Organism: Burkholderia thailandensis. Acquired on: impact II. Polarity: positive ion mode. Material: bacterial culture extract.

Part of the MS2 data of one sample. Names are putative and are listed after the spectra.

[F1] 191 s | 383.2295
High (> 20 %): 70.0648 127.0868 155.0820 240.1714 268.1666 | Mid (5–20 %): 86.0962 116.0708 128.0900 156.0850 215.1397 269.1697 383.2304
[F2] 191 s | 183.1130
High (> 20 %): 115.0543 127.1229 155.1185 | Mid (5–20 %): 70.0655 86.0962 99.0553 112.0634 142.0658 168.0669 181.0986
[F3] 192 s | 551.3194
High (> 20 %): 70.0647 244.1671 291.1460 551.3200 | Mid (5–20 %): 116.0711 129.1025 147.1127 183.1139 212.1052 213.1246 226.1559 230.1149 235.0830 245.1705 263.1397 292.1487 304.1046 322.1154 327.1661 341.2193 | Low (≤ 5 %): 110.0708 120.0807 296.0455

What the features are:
F1 (383.2295): Ion C18H31N4O5+, likely [M+H]+ of C18H30N4O5; structure open. Class: Polypeptides.
Chance of each structure for C18H30N4O5 [M+H]+: 21% CCC(C)C(NC(=O)C1CCCN1C(=O)CN)C(=O)N1CCCC1C(=O)O; 8% CC(C)CC(NC(=O)C1CCCN1C(=O)CN)C(=O)N1CCCC1C(=O)O (in silico); 71% not listed
F2 (183.1130): Ion formula C9H15N2O2+; adduct and structure open. Possibly formed in the source.
F3 (551.3194): Ion C26H43N6O7+, likely [M+H]+ of C26H42N6O7; structure open. Class: Polypeptides.
Chance of each structure for C26H42N6O7 [M+H]+: 12% CC(C)C(NC(=O)C1CCC(=O)N1)C(=O)N1CCCC1C(=O)N1CCCC1C(=O)NC(CCCCN)C(=O)O (in silico); 88% not listed
